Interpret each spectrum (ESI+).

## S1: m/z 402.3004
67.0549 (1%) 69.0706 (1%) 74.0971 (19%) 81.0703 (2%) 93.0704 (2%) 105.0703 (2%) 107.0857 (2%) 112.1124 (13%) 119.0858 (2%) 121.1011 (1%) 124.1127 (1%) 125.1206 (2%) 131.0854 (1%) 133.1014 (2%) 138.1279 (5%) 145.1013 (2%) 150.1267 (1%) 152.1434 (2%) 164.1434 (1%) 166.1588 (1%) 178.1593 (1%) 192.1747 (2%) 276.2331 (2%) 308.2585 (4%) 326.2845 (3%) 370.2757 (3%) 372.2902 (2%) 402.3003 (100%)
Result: Peaks explained: 138.1279 C9H16N+, 112.1124 C7H14N+, 74.0971 C4H12N+. Ion formula C25H40NO3+; adduct and structure open. Confidence 0.99. Eluted at 7.1 min.

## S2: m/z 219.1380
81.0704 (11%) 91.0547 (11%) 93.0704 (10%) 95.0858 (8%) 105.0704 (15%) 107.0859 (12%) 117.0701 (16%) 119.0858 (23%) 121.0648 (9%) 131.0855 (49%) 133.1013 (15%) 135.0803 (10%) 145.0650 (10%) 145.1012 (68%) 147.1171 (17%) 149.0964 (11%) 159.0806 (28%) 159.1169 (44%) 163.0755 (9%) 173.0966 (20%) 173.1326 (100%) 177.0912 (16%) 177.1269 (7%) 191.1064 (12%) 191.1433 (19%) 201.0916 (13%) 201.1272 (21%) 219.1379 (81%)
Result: Main product ions: 173.1326 C13H17+, 145.1012 C11H13+. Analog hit: parthenolide | C=C1C(=O)OC2C1CCC(C)=CCCC1(C)OC21 | [M+H-H2O]+ | delta -12.0000 | -C. That gives C14H19O2+. The link is tentative. Eluted at 7.1 min.

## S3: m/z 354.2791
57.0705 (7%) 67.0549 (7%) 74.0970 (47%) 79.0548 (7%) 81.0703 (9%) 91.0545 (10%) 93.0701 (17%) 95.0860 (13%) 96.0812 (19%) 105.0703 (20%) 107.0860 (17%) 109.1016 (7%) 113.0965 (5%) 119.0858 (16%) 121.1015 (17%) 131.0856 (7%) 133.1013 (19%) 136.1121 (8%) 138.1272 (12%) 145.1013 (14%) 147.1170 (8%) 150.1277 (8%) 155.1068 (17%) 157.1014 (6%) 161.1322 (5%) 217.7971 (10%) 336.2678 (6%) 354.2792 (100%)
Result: Peaks explained: 105.0703 C8H9+, 74.0970 C4H12N+. Ion formula C24H36NO+; adduct and structure open. Confidence 0.98. Eluted at 7.1 min.

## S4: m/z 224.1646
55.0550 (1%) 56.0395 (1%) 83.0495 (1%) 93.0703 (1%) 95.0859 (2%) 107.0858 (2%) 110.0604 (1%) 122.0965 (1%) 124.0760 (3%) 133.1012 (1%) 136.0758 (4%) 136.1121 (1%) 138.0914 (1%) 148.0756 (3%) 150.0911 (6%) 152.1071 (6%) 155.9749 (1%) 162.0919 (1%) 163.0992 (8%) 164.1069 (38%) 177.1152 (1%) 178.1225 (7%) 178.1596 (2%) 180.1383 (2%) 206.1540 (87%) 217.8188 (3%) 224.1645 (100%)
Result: Fragments: 206.1540 C13H20NO+, 178.1225 C11H16NO+, 164.1069 C10H14NO+, 152.1071 C9H14NO+, 150.0911 C9H12NO+, 136.0758 C8H10NO+. Ion formula C13H22NO2+; adduct and structure open. Confidence 1.00. Eluted at 7.2 min.

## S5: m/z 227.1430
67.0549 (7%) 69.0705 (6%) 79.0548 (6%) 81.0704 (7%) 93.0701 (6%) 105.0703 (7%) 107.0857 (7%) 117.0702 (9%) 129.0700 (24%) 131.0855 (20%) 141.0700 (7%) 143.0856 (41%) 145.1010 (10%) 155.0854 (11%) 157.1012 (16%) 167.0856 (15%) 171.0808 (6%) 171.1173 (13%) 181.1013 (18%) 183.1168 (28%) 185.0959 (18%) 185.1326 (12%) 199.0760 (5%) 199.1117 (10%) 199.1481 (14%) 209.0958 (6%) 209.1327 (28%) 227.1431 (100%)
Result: Fragment formulas: 209.1327 C16H17+, 183.1168 C14H15+, 143.0856 C11H11+, 129.0700 C10H9+. Ion formula C16H19O+; adduct and structure open. Confidence 1.00. Eluted at 7.3 min.

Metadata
Source given for the study: environmental samples
Mass spectrometer: Q Exactive HF
Preparation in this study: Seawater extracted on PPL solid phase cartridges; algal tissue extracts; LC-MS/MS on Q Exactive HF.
Water position: Benthos
Material: seawater dissolved organic matter
Setting: kelp forest site 1
Extract: PPL solid phase extraction
Dataset: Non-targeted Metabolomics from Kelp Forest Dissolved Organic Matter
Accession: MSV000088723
